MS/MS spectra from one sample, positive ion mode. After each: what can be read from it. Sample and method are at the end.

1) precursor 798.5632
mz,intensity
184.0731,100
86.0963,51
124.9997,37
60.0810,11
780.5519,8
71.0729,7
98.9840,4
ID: Lipid PC 36:4;O (C44H80NO9P, [M+H]+); chains and positions are not fixed. (p = 0.93). CE 27.5.
Peaks: m/z 60.0810 C3H10N+; m/z 86.0963 C5H12N+; m/z 98.9840 H4O4P+; m/z 124.9997 C2H6O4P+; m/z 184.0731 C5H15NO4P+; m/z 780.5519 C44H79NO8P+ loss of H2O

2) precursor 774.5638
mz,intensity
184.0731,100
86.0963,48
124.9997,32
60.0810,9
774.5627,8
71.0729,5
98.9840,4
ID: Ion formula C42H81NO9P+; adduct and structure open. Likely class: Glycerophospholipids. (p = 0.95). CE 27.5.
Peaks: m/z 60.0810 C3H10N+; m/z 86.0963 C5H12N+; m/z 98.9840 H4O4P+; m/z 124.9997 C2H6O4P+; m/z 184.0731 C5H15NO4P+; m/z 774.5627 C42H81NO9P+ (precursor)

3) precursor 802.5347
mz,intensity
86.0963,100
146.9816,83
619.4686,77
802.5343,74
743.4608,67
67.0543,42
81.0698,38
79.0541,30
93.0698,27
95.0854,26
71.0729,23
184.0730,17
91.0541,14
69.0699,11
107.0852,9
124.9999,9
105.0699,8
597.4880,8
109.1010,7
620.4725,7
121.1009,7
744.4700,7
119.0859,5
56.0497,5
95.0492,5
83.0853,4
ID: Lipid PC 36:5 (C44H78NO8P, [M+Na]+); chains and positions are not fixed. (p = 0.91). CE 27.5.
Peaks: m/z 56.0497 C3H6N+; m/z 67.0543 C5H7+; m/z 69.0699 C5H9+; m/z 79.0541 C6H7+; m/z 81.0698 C6H9+; m/z 83.0853 C6H11+; m/z 86.0963 C5H12N+; m/z 91.0541 C7H7+; m/z 93.0698 C7H9+; m/z 95.0492 C6H7O+; m/z 95.0854 C7H11+; m/z 105.0699 C8H9+; m/z 107.0852 C8H11+; m/z 109.1010 C8H13+; m/z 119.0859 C9H11+; m/z 121.1009 C9H13+; m/z 146.9816 C2H5NaO4P+; m/z 597.4880 C39H65O4+; m/z 743.4608 C41H69NaO8P+ loss of C3H9N; m/z 802.5343 C44H78NNaO8P+ (precursor)

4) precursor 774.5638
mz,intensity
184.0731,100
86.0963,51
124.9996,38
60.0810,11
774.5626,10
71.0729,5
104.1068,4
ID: Ion formula C42H81NO9P+; adduct and structure open. Likely class: Glycerophospholipids. (p = 0.95). CE 27.5.
Peaks: m/z 60.0810 C3H10N+; m/z 86.0963 C5H12N+; m/z 104.1068 C5H14NO+; m/z 124.9996 C2H6O4P+; m/z 184.0731 C5H15NO4P+; m/z 774.5626 C42H81NO9P+ (precursor)

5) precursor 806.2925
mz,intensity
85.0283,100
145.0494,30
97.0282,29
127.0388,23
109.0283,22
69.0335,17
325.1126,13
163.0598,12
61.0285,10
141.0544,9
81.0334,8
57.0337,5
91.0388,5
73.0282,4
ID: Likely formula C31H48O23 ([M+NH4]+, ion C31H52NO23+). (p = 0.98). CE 27.5.
Peaks: m/z 57.0337 C3H5O+; m/z 61.0285 C2H5O2+; m/z 69.0335 C4H5O+; m/z 73.0282 C3H5O2+; m/z 81.0334 C5H5O+; m/z 85.0283 C4H5O2+; m/z 91.0388 C3H7O3+; m/z 97.0282 C5H5O2+; m/z 109.0283 C6H5O2+; m/z 127.0388 C6H7O3+; m/z 141.0544 C7H9O3+; m/z 145.0494 C6H9O4+; m/z 163.0598 C6H11O5+; m/z 325.1126 C12H21O10+
Ranked candidates for C31H48O23 [M+NH4]+: COc1cc(OC2OC(COC3OC(COC4OC(COC5OC(CO)C(O)C(O)C5O)C(O)C(O)C4O)C(O)C(O)C3O)C(O)C(O)C2O)ccc1O (0.11); something else (0.89)

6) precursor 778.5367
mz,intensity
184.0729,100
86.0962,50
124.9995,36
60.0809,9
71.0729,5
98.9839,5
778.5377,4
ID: [M+H]+ of PC 36:6, C44H76NO8P (rule-based lipid annotation). CE 27.5.
Peaks: m/z 60.0809 C3H10N+; m/z 86.0962 C5H12N+; m/z 98.9839 H4O4P+; m/z 124.9995 C2H6O4P+; m/z 184.0729 C5H15NO4P+; m/z 778.5377 C44H77NO8P+ (precursor)

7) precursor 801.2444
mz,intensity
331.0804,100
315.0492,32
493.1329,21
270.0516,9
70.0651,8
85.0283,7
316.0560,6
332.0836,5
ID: Likely formula C35H44O21 ([M+H]+, ion C35H45O21+). Likely class: Flavonoids. (p = 0.96). CE 27.5.
Peaks: m/z 85.0283 C4H5O2+; m/z 315.0492 C16H11O7+; m/z 331.0804 C17H15O7+; m/z 493.1329 C23H25O12+

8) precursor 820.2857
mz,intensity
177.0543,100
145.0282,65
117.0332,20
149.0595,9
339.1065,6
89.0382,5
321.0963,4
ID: No annotation. CE 27.5.

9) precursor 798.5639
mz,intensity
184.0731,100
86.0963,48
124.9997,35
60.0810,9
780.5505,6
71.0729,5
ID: Lipid PC 36:4;O (C44H80NO9P, [M+H]+); chains and positions are not fixed. (p = 0.93). CE 27.5.
Peaks: m/z 60.0810 C3H10N+; m/z 86.0963 C5H12N+; m/z 124.9997 C2H6O4P+; m/z 184.0731 C5H15NO4P+; m/z 780.5505 C44H79NO8P+ loss of H2O

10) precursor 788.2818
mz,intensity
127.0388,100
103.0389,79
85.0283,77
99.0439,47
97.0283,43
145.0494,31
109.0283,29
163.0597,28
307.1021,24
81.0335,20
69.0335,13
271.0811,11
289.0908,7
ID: Likely formula C31H46O22 ([M+NH4]+, ion C31H50NO22+). Likely class: Saccharolipids. (p = 0.94). CE 27.5.
Peaks: m/z 69.0335 C4H5O+; m/z 81.0335 C5H5O+; m/z 85.0283 C4H5O2+; m/z 97.0283 C5H5O2+; m/z 99.0439 C5H7O2+; m/z 103.0389 C4H7O3+; m/z 109.0283 C6H5O2+; m/z 127.0388 C6H7O3+; m/z 145.0494 C6H9O4+; m/z 163.0597 C6H11O5+; m/z 271.0811 C12H15O7+; m/z 289.0908 C12H17O8+; m/z 307.1021 C12H19O9+

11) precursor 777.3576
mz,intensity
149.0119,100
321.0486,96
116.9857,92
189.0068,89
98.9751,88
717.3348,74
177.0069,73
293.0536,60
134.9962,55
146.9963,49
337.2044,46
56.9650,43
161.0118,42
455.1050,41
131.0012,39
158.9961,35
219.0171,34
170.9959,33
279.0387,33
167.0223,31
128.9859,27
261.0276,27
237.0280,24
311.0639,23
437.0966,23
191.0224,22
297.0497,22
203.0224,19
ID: Not annotated. CE 27.5.

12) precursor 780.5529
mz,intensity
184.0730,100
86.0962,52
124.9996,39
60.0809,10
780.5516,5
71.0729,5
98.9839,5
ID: [M+H]+ of PC 36:5, C44H78NO8P (rule-based lipid annotation). CE 27.5.
Peaks: m/z 60.0809 C3H10N+; m/z 86.0962 C5H12N+; m/z 98.9839 H4O4P+; m/z 124.9996 C2H6O4P+; m/z 184.0730 C5H15NO4P+; m/z 780.5516 C44H79NO8P+ (precursor)

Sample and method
Species named by the depositors: Triticum aestivum
Instrument: Q Exactive
Title: Reference metabolome of Triticum aestivum, several tissues, redundant spectra removed
